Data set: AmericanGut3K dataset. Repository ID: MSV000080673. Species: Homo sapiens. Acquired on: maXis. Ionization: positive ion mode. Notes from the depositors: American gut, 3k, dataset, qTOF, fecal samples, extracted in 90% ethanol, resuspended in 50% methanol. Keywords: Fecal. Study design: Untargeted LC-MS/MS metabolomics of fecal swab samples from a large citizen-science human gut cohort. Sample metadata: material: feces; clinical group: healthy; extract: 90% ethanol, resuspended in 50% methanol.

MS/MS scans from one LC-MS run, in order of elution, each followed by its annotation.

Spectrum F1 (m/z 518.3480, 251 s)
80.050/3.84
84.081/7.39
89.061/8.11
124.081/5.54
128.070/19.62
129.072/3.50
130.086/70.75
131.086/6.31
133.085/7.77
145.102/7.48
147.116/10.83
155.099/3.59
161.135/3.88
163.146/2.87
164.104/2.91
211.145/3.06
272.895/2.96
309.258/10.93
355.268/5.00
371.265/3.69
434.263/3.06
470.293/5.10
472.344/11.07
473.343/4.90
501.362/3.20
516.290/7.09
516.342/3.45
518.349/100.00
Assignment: Assigned ions: 130.086 C6H12NO2+, 128.070 C6H10NO2+. Ion formula C30H48NO6+; adduct and structure open. Estimated probability 0.94.

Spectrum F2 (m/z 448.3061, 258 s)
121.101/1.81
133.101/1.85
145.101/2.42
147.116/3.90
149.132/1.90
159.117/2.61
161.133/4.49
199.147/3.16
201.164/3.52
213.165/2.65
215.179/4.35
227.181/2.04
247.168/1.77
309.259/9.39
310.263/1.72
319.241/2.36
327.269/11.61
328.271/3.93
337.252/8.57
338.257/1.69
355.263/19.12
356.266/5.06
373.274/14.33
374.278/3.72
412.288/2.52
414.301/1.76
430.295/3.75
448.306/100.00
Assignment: C26H42NO5+; most likely C26H41NO5 as [M+H]+. No structure assigned. Estimated probability 0.92.
Ranked candidates for C26H41NO5 [M+H]+: CC(CCC(=O)NCC(=O)O)C1CCC2C3CCC4CC(O)CCC4(C)C3CC(=O)C12C (in silico): 0.12 | not listed: 0.88

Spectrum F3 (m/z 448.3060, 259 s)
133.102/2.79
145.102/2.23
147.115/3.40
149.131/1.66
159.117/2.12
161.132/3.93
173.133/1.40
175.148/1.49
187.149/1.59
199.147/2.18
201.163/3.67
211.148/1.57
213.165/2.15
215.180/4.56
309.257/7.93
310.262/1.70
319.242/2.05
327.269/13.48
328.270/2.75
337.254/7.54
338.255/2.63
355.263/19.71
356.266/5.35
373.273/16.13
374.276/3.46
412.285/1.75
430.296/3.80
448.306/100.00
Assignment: Main product ions: 373.273 C24H37O3+, 355.263 C24H35O2+, 309.257 C23H33+, 215.180 C16H23+, 201.163 C15H21+, 161.132 C12H17+. Ion formula C26H42NO5+; adduct and structure open. Estimated probability 1.00.

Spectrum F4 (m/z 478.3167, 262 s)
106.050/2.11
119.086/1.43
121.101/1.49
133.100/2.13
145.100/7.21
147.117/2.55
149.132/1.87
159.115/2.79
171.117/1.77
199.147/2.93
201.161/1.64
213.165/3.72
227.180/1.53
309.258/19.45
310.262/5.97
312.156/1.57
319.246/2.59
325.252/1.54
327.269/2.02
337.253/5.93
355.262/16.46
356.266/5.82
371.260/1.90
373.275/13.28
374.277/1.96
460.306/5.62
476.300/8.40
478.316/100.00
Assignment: Assigned ions: 355.262 C24H35O2+, 309.258 C23H33+, 145.100 C11H13+. C27H44NO6+; most likely C27H43NO6 as [M+H]+. No structure assigned. Estimated probability 0.96.
Ranked candidates for C27H43NO6 [M+H]+: CC(CCC(=O)NC(CO)C(=O)O)C1CCC2C3CCC4CC(O)CCC4(C)C3CC(=O)C12C (in silico): 0.16 | not listed: 0.84

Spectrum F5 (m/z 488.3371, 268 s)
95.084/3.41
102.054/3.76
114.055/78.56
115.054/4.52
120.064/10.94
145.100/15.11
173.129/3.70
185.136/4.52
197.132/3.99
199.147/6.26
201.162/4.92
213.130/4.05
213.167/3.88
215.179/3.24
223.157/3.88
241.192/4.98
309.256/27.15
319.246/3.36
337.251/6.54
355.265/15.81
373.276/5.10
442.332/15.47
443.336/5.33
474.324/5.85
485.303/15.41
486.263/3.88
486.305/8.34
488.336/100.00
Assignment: Fragment formulas: 337.251 C24H33O+, 309.256 C23H33+, 114.055 C5H8NO2+. Ion formula C29H46NO5+; adduct and structure open. Estimated probability 0.97.
Ranked candidates for C29H45NO5 [M+H]+: C#CCC(NC(=O)CCC(C)C1CCC2C3C(O)CC4CC(O)CCC4(C)C3CCC12C)C(=O)O: 0.14 | not listed: 0.86
